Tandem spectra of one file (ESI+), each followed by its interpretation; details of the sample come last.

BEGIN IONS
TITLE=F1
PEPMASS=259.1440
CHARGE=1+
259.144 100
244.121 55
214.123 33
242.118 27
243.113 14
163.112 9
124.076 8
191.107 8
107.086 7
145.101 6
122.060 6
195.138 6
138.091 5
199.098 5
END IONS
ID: C15H19N2O2+; most likely C15H18N2O2 as [M+H]+. No structure assigned. Confidence 0.91. RT 349 s.
Assigned peaks: 107.086 C8H11+; 122.060 C7H8NO+; 124.076 C7H10NO+; 138.091 C8H12NO+; 145.101 C11H13+; 163.112 C11H15O+ loss of C4H4N2O; 191.107 C12H15O2+ loss of C3H4N2; 214.123 C14H16NO+ loss of CH3NO; 242.118 C15H16NO2+ loss of NH3; 243.113 C14H15N2O2+ loss of CH4; 244.121 C14H16N2O2+•; 259.144 precursor

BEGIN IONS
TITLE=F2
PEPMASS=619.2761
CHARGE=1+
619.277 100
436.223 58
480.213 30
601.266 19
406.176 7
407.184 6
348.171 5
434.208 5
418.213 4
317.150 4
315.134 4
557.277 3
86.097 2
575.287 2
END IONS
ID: C33H39N4O8+; most likely C33H38N4O8 as [M+H]+. No structure assigned. Confidence 0.93. RT 372 s.
Assigned peaks: 86.097 C5H12N+; 315.134 C17H19N2O4+; 317.150 C17H21N2O4+; 348.171 C21H22N3O2+; 406.176 C23H24N3O4+; 418.213 C25H28N3O3+; 434.208 C25H28N3O4+; 436.223 C25H30N3O4+; 480.213 C26H30N3O6+; 557.277 C32H37N4O5+ loss of CH2O3; 575.287 C32H39N4O6+ loss of CO2; 601.266 C33H37N4O7+ loss of H2O; 619.277 precursor

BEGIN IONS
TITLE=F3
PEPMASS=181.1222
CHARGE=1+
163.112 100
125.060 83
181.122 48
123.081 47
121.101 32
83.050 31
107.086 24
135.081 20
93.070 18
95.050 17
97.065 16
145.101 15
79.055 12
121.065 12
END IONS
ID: Composition C11H17O2+; not identified further. Confidence 1.00. RT 348 s.
Assigned peaks: 79.055 C6H7+; 83.050 C5H7O+ loss of C6H10O; 93.070 C7H9+ loss of C4H8O2; 95.050 C6H7O+ loss of C5H10O; 97.065 C6H9O+ loss of C5H8O; 107.086 C8H11+ loss of C3H6O2; 121.065 C8H9O+ loss of C3H8O; 121.101 C9H13+ loss of C2H4O2; 123.081 C8H11O+ loss of C3H6O; 125.060 C7H9O2+ loss of C4H8; 135.081 C9H11O+ loss of C2H6O; 145.101 C11H13+ loss of 2 H2O; 163.112 C11H15O+ loss of H2O; 181.122 precursor

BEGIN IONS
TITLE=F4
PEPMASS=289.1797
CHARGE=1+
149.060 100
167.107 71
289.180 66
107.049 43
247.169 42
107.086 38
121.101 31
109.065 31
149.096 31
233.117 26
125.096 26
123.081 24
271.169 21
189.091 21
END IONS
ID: Composition C18H25O3+; not identified further. Confidence 1.00. RT 364 s.
Assigned peaks: 107.049 C7H7O+; 107.086 C8H11+; 109.065 C7H9O+; 121.101 C9H13+; 123.081 C8H11O+; 125.096 C8H13O+; 149.060 C9H9O2+; 149.096 C10H13O+; 167.107 C10H15O2+; 189.091 C12H13O2+; 233.117 C14H17O3+ loss of C4H8; 247.169 C16H23O2+ loss of C2H2O; 271.169 C18H23O2+ loss of H2O; 289.180 precursor

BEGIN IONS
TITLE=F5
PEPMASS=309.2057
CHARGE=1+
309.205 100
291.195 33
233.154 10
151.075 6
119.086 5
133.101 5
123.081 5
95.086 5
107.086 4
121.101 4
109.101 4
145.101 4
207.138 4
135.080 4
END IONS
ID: Composition C18H29O4+; not identified further. Confidence 0.98. RT 367 s.
Assigned peaks: 95.086 C7H11+; 107.086 C8H11+; 109.101 C8H13+; 119.086 C9H11+; 121.101 C9H13+; 123.081 C8H11O+; 133.101 C10H13+; 135.080 C9H11O+; 145.101 C11H13+; 151.075 C9H11O2+; 207.138 C13H19O2+; 233.154 C15H21O2+ loss of C3H8O2; 291.195 C18H27O3+ loss of H2O; 309.205 precursor

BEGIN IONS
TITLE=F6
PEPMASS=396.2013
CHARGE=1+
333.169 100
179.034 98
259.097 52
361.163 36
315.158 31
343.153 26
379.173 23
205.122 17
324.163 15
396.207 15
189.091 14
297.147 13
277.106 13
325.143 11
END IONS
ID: C20H30NO7+; most likely C20H26O7 as [M+NH4]+. No structure assigned. Confidence 0.91. RT 364 s.
Assigned peaks: 179.034 C9H7O4+; 189.091 C12H13O2+; 205.122 C13H17O2+; 333.169 C19H25O5+ loss of CH5NO2; 396.207 precursor

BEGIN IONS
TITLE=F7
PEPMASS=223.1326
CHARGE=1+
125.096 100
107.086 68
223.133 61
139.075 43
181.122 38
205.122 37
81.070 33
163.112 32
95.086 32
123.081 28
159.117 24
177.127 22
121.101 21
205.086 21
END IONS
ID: Composition C13H19O3+; not identified further. Confidence 1.00. RT 393 s.
Assigned peaks: 81.070 C6H9+; 95.086 C7H11+; 107.086 C8H11+; 121.101 C9H13+; 123.081 C8H11O+; 125.096 C8H13O+ loss of C5H6O2; 139.075 C8H11O2+ loss of C5H8O; 159.117 C12H15+ loss of CH2O2 + H2O; 163.112 C11H15O+ loss of C2H4O2; 177.127 C12H17O+ loss of CH2O2; 181.122 C11H17O2+ loss of C2H2O; 205.122 C13H17O2+ loss of H2O; 223.133 precursor

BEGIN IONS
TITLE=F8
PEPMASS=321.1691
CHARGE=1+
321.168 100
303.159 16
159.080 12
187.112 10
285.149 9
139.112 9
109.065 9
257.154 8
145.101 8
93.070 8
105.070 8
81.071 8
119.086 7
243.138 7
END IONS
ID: No confident match or formula. RT 385 s.

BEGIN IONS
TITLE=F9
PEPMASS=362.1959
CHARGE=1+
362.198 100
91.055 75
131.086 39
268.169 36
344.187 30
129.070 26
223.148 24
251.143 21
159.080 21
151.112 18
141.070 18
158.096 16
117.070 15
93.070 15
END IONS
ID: Composition C20H28NO5+; not identified further. Confidence 1.00. RT 356 s.
Assigned peaks: 91.055 C7H7+; 93.070 C7H9+; 117.070 C9H9+; 129.070 C10H9+; 131.086 C10H11+; 141.070 C11H9+; 151.112 C10H15O+; 158.096 C11H12N+; 159.080 C11H11O+; 223.148 C17H19+; 251.143 C18H19O+; 268.169 C18H22NO+ loss of C2H6O4; 344.187 C20H26NO4+ loss of H2O; 362.198 precursor

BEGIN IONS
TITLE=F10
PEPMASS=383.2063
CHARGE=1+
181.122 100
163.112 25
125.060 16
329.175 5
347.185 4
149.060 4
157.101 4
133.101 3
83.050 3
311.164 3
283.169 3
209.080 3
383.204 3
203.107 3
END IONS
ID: Tentative composition C20H31O7+. Confidence 0.81. RT 370 s.
Assigned peaks: 125.060 C7H9O2+; 149.060 C9H9O2+; 163.112 C11H15O+; 181.122 C11H17O2+; 329.175 C20H25O4+ loss of 3 H2O; 347.185 C20H27O5+ loss of 2 H2O; 383.204 precursor

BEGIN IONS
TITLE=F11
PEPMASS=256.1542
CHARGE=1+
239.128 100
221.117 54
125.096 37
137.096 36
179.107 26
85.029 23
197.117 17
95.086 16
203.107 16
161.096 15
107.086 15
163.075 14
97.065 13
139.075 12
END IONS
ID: C13H22NO4+; most likely C13H18O4 as [M+NH4]+. No structure assigned. Confidence 0.99. RT 365 s.
Assigned peaks: 85.029 C4H5O2+; 95.086 C7H11+; 97.065 C6H9O+; 107.086 C8H11+; 125.096 C8H13O+; 137.096 C9H13O+; 139.075 C8H11O2+; 161.096 C11H13O+ loss of C2H9NO3; 163.075 C10H11O2+ loss of C3H11NO2; 179.107 C11H15O2+ loss of C2H7NO2; 197.117 C11H17O3+ loss of C2H5NO; 203.107 C13H15O2+ loss of 2 H2O + NH3; 221.117 C13H17O3+ loss of H2O + NH3; 239.128 C13H19O4+ loss of NH3

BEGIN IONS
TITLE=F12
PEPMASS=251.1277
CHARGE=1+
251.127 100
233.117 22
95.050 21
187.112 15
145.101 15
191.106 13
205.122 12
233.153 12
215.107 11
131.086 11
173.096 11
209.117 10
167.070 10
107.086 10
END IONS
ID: C14H19O4+; most likely C14H18O4 as [M+H]+. No structure assigned. Confidence 0.81. RT 371 s.
Assigned peaks: 95.050 C6H7O+; 107.086 C8H11+; 131.086 C10H11+; 145.101 C11H13+; 167.070 C9H11O3+ loss of C5H8O; 173.096 C12H13O+ loss of C2H6O3; 187.112 C13H15O+ loss of CH2O2 + H2O; 191.106 C12H15O2+ loss of C2H4O2; 205.122 C13H17O2+ loss of CH2O2; 209.117 C12H17O3+ loss of C2H2O; 215.107 C14H15O2+ loss of 2 H2O; 233.117 C14H17O3+ loss of H2O; 251.127 precursor

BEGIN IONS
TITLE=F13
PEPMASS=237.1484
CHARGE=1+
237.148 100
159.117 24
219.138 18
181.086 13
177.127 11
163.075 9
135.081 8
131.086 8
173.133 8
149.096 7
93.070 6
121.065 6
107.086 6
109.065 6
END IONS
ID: C14H21O3+; most likely C14H20O3 as [M+H]+. No structure assigned. Confidence 0.90. RT 363 s.
Assigned peaks: 93.070 C7H9+; 107.086 C8H11+; 109.065 C7H9O+; 121.065 C8H9O+; 131.086 C10H11+; 135.081 C9H11O+; 149.096 C10H13O+ loss of C4H8O2; 159.117 C12H15+ loss of C2H6O3; 163.075 C10H11O2+ loss of C4H10O; 173.133 C13H17+ loss of CH2O2 + H2O; 177.127 C12H17O+ loss of C2H4O2; 181.086 C10H13O3+ loss of C4H8; 219.138 C14H19O2+ loss of H2O; 237.148 precursor

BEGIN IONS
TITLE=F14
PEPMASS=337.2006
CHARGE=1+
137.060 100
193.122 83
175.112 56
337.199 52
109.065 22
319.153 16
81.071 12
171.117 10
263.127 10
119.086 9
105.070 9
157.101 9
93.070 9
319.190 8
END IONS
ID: No confident match or formula. RT 361 s.

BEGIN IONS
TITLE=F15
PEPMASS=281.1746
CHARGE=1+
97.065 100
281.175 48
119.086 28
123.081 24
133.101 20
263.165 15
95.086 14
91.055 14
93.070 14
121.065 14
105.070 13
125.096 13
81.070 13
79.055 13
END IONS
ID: C16H25O4+; most likely C16H24O4 as [M+H]+. No structure assigned. Confidence 0.74. RT 380 s.
Assigned peaks: 79.055 C6H7+; 81.070 C6H9+; 91.055 C7H7+; 93.070 C7H9+; 95.086 C7H11+; 97.065 C6H9O+; 105.070 C8H9+; 119.086 C9H11+; 121.065 C8H9O+; 123.081 C8H11O+; 125.096 C8H13O+; 133.101 C10H13+; 263.165 C16H23O3+ loss of H2O; 281.175 precursor
Candidates for C16H24O4 [M+H]+, with the chance of each: 0.17 CC1CCCC=CC2CC(O)CC2C(O)C=CC(=O)O1; 0.11 C=C1C(C)OC2OC3(C)CCC4C(C)CCC1C24OO3; 0.05 CC1CCC2C(C)C(=O)CC3OC4(C)CCC1C32OO4; 0.67 other

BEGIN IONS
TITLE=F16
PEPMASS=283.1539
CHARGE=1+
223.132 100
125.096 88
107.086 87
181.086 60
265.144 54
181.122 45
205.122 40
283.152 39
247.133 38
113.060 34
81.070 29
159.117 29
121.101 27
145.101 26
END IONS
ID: C15H23O5+; most likely C15H22O5 as [M+H]+. No structure assigned. Confidence 0.92. RT 387 s.
Assigned peaks: 81.070 C6H9+; 107.086 C8H11+; 113.060 C6H9O2+; 121.101 C9H13+; 125.096 C8H13O+; 145.101 C11H13+; 159.117 C12H15+; 181.086 C10H13O3+; 181.122 C11H17O2+; 205.122 C13H17O2+ loss of C2H6O3; 223.132 C13H19O3+ loss of C2H4O2; 247.133 C15H19O3+ loss of 2 H2O; 265.144 C15H21O4+ loss of H2O; 283.152 precursor

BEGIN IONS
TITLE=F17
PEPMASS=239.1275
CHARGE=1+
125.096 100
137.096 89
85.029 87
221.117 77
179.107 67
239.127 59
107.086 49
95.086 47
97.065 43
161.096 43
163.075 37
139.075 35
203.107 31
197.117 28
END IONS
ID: Composition C13H19O4+; not identified further. Confidence 1.00. RT 368 s.
Assigned peaks: 85.029 C4H5O2+; 95.086 C7H11+; 97.065 C6H9O+; 107.086 C8H11+; 125.096 C8H13O+; 137.096 C9H13O+; 139.075 C8H11O2+; 161.096 C11H13O+ loss of C2H6O3; 163.075 C10H11O2+ loss of C3H8O2; 179.107 C11H15O2+ loss of C2H4O2; 197.117 C11H17O3+ loss of C2H2O; 203.107 C13H15O2+ loss of 2 H2O; 221.117 C13H17O3+ loss of H2O; 239.127 precursor

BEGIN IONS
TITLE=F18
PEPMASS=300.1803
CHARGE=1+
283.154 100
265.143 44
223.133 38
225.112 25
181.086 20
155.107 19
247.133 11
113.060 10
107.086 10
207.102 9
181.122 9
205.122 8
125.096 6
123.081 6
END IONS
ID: C15H26NO5+; most likely C15H22O5 as [M+NH4]+. No structure assigned. Confidence 0.99. RT 385 s.
Assigned peaks: 107.086 C8H11+; 113.060 C6H9O2+; 123.081 C8H11O+; 125.096 C8H13O+; 155.107 C9H15O2+; 181.086 C10H13O3+; 181.122 C11H17O2+; 205.122 C13H17O2+ loss of C2H9NO3; 207.102 C12H15O3+ loss of C3H11NO2; 223.133 C13H19O3+ loss of C2H7NO2; 225.112 C12H17O4+ loss of C3H9NO; 247.133 C15H19O3+ loss of 2 H2O + NH3; 265.143 C15H21O4+ loss of H2O + NH3; 283.154 C15H23O5+ loss of NH3

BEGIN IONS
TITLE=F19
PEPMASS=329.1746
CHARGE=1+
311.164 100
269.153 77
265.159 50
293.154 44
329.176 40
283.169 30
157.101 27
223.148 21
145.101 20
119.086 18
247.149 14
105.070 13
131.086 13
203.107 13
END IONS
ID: Composition C20H25O4+; not identified further. Confidence 1.00. RT 354 s.
Assigned peaks: 105.070 C8H9+; 119.086 C9H11+; 131.086 C10H11+; 145.101 C11H13+; 157.101 C12H13+; 203.107 C13H15O2+; 223.148 C17H19+; 247.149 C19H19+ loss of CH6O4; 265.159 C19H21O+ loss of CH2O2 + H2O; 269.153 C18H21O2+ loss of C2H4O2; 283.169 C19H23O2+ loss of CH2O2; 293.154 C20H21O2+ loss of 2 H2O; 311.164 C20H23O3+ loss of H2O; 329.176 precursor

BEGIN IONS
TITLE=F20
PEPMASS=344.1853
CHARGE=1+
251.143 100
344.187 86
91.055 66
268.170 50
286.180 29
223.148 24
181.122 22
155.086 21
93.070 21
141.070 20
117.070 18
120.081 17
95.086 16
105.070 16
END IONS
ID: Composition C20H26NO4+; not identified further. Confidence 0.99. RT 392 s.
Assigned peaks: 91.055 C7H7+; 93.070 C7H9+; 95.086 C7H11+; 105.070 C8H9+; 117.070 C9H9+; 120.081 C8H10N+; 141.070 C11H9+; 155.086 C12H11+; 181.122 C11H17O2+; 223.148 C17H19+; 251.143 C18H19O+ loss of C2H7NO3; 268.170 C18H22NO+ loss of C2H4O3; 286.180 C18H24NO2+ loss of C2H2O2; 344.187 precursor

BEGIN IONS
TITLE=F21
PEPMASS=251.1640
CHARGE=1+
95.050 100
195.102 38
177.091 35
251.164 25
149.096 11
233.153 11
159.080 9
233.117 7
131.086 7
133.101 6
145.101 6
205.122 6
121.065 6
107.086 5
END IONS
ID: Composition C15H23O3+; not identified further. Confidence 1.00. RT 376 s.
Assigned peaks: 95.050 C6H7O+; 107.086 C8H11+; 121.065 C8H9O+; 131.086 C10H11+; 133.101 C10H13+; 145.101 C11H13+; 149.096 C10H13O+; 177.091 C11H13O2+ loss of C4H10O; 195.102 C11H15O3+ loss of C4H8; 205.122 C13H17O2+ loss of C2H6O; 233.153 C15H21O2+ loss of H2O; 251.164 precursor

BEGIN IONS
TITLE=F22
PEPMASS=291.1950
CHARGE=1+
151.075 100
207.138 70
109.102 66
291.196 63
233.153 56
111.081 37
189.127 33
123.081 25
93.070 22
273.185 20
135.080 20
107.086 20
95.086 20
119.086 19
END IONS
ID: Composition C18H27O3+; not identified further. Confidence 0.99. RT 381 s.
Assigned peaks: 93.070 C7H9+; 95.086 C7H11+; 107.086 C8H11+; 109.102 C8H13+; 111.081 C7H11O+; 119.086 C9H11+; 123.081 C8H11O+; 135.080 C9H11O+; 151.075 C9H11O2+; 189.127 C13H17O+; 207.138 C13H19O2+ loss of C5H8O; 233.153 C15H21O2+ loss of C3H6O; 273.185 C18H25O2+ loss of H2O; 291.196 precursor

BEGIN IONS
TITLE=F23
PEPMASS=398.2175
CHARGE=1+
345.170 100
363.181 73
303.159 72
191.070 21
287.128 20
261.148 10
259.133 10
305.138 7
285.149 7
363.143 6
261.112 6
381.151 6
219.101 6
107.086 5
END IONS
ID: C20H32NO7+; most likely C20H28O7 as [M+NH4]+. No structure assigned. Confidence 0.98. RT 350 s.
Assigned peaks: 107.086 C8H11+; 191.070 C11H11O3+; 219.101 C13H15O3+; 261.148 C16H21O3+; 285.149 C18H21O3+; 287.128 C17H19O4+; 303.159 C18H23O4+ loss of C2H9NO3; 305.138 C17H21O5+ loss of C3H11NO2; 345.170 C20H25O5+ loss of 2 H2O + NH3; 363.181 C20H27O6+ loss of H2O + NH3

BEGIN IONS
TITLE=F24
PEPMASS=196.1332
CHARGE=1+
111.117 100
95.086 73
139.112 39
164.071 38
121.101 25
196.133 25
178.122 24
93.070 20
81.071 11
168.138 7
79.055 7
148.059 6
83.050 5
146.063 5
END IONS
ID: Composition C11H18NO2+; not identified further. Confidence 0.96. RT 352 s.
Assigned peaks: 79.055 C6H7+; 81.071 C6H9+; 83.050 C5H7O+; 93.070 C7H9+; 95.086 C7H11+; 111.117 C8H15+ loss of C3H3NO2; 121.101 C9H13+ loss of C2H5NO2; 139.112 C9H15O+ loss of C2H3NO; 168.138 C10H18NO+ loss of CO; 178.122 C11H16NO+ loss of H2O; 196.133 precursor

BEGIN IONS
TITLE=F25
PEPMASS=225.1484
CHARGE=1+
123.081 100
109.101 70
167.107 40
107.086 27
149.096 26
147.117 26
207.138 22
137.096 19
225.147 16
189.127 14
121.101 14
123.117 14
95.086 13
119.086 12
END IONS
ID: C13H21O3+; most likely C13H20O3 as [M+H]+. No structure assigned. Confidence 0.86. RT 373 s.
Assigned peaks: 95.086 C7H11+; 107.086 C8H11+; 109.101 C8H13+; 119.086 C9H11+; 121.101 C9H13+; 123.081 C8H11O+; 123.117 C9H15+; 137.096 C9H13O+ loss of C4H8O2; 147.117 C11H15+ loss of C2H6O3; 149.096 C10H13O+ loss of C3H8O2; 167.107 C10H15O2+ loss of C3H6O; 189.127 C13H17O+ loss of 2 H2O; 207.138 C13H19O2+ loss of H2O; 225.147 precursor

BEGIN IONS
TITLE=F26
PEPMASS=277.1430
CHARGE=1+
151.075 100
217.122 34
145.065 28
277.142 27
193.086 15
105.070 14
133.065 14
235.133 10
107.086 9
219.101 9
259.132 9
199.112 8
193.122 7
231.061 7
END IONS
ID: Composition C16H21O4+; not identified further. Confidence 0.99. RT 376 s.
Assigned peaks: 105.070 C8H9+; 107.086 C8H11+; 133.065 C9H9O+; 145.065 C10H9O+; 151.075 C9H11O2+; 193.086 C11H13O3+ loss of C5H8O; 193.122 C12H17O2+ loss of C4H4O2; 199.112 C14H15O+ loss of C2H6O3; 217.122 C14H17O2+ loss of C2H4O2; 219.101 C13H15O3+ loss of C3H6O; 235.133 C14H19O3+ loss of C2H2O; 259.132 C16H19O3+ loss of H2O; 277.142 precursor

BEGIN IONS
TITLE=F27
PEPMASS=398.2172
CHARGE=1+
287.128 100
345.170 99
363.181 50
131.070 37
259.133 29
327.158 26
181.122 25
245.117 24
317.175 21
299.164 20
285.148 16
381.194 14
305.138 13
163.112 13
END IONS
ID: C20H32NO7+; most likely C20H28O7 as [M+NH4]+. No structure assigned. Confidence 0.98. RT 386 s.
Assigned peaks: 131.070 C6H11O3+; 163.112 C11H15O+; 181.122 C11H17O2+; 285.148 C18H21O3+; 287.128 C17H19O4+; 299.164 C19H23O3+ loss of CH9NO4; 305.138 C17H21O5+ loss of C3H11NO2; 317.175 C19H25O4+ loss of CH7NO3; 327.158 C20H23O4+ loss of H9NO3; 345.170 C20H25O5+ loss of 2 H2O + NH3; 363.181 C20H27O6+ loss of H2O + NH3

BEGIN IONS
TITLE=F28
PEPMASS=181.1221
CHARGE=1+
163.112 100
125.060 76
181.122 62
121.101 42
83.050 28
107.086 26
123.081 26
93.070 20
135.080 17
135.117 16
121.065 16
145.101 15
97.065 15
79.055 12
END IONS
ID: Composition C11H17O2+; not identified further. Confidence 1.00. RT 371 s.
Assigned peaks: 79.055 C6H7+; 83.050 C5H7O+ loss of C6H10O; 93.070 C7H9+ loss of C4H8O2; 97.065 C6H9O+ loss of C5H8O; 107.086 C8H11+ loss of C3H6O2; 121.065 C8H9O+ loss of C3H8O; 121.101 C9H13+ loss of C2H4O2; 123.081 C8H11O+ loss of C3H6O; 125.060 C7H9O2+ loss of C4H8; 135.080 C9H11O+ loss of C2H6O; 135.117 C10H15+ loss of CH2O2; 145.101 C11H13+ loss of 2 H2O; 163.112 C11H15O+ loss of H2O; 181.122 precursor

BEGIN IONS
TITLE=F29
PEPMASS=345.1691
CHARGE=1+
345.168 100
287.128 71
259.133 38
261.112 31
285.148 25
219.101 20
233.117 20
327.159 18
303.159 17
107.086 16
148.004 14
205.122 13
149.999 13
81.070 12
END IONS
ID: Level 4: C20H25O5+. RT 358 s.
Assigned peaks: 81.070 C6H9+; 107.086 C8H11+; 205.122 C13H17O2+; 219.101 C13H15O3+; 233.117 C14H17O3+; 259.133 C16H19O3+ loss of C4H6O2; 261.112 C15H17O4+ loss of C5H8O; 285.148 C18H21O3+ loss of C2H4O2; 287.128 C17H19O4+ loss of C3H6O; 303.159 C18H23O4+ loss of C2H2O; 327.159 C20H23O4+ loss of H2O; 345.168 precursor

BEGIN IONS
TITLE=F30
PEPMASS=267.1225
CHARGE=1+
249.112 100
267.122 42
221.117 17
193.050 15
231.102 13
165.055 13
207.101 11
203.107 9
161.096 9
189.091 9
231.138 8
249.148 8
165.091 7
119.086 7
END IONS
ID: C14H19O5+; most likely C14H18O5 as [M+H]+. No structure assigned. Confidence 0.89. RT 361 s.
Assigned peaks: 119.086 C9H11+; 161.096 C11H13O+; 165.055 C9H9O3+; 165.091 C10H13O2+; 189.091 C12H13O2+ loss of C2H6O3; 193.050 C10H9O4+ loss of C4H10O; 203.107 C13H15O2+ loss of CH2O2 + H2O; 207.101 C12H15O3+ loss of C2H4O2; 221.117 C13H17O3+ loss of CH2O2; 231.102 C14H15O3+ loss of 2 H2O; 249.112 C14H17O4+ loss of H2O; 267.122 precursor

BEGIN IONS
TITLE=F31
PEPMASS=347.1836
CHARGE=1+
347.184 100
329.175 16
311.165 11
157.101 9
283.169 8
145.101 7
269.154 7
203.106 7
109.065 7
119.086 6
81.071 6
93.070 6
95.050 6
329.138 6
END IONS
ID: Composition C20H27O5+; not identified further. Confidence 0.99. RT 382 s.
Assigned peaks: 81.071 C6H9+; 93.070 C7H9+; 95.050 C6H7O+; 109.065 C7H9O+; 119.086 C9H11+; 145.101 C11H13+; 157.101 C12H13+; 203.106 C13H15O2+; 269.154 C18H21O2+ loss of C2H6O3; 283.169 C19H23O2+ loss of CH2O2 + H2O; 311.165 C20H23O3+ loss of 2 H2O; 329.175 C20H25O4+ loss of H2O; 347.184 precursor

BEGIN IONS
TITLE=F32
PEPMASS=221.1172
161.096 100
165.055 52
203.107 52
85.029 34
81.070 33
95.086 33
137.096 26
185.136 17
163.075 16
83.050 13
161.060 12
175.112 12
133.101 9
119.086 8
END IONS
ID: Unassigned. RT 387 s.

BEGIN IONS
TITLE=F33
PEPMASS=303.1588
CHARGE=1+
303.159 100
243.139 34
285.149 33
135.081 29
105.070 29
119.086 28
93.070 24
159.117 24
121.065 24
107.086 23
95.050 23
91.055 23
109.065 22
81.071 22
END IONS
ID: Composition C18H23O4+; not identified further. Confidence 0.98. Co-elutes with F29, which gives this ion as a fragment: possibly formed in the source. RT 361 s.
Assigned peaks: 81.071 C6H9+; 91.055 C7H7+; 93.070 C7H9+; 95.050 C6H7O+; 105.070 C8H9+; 107.086 C8H11+; 109.065 C7H9O+; 119.086 C9H11+; 121.065 C8H9O+; 135.081 C9H11O+; 159.117 C12H15+; 243.139 C16H19O2+ loss of C2H4O2; 285.149 C18H21O3+ loss of H2O; 303.159 precursor

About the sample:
Source given for the study: environmental samples
Mass spectrometer: Q Exactive
Sample: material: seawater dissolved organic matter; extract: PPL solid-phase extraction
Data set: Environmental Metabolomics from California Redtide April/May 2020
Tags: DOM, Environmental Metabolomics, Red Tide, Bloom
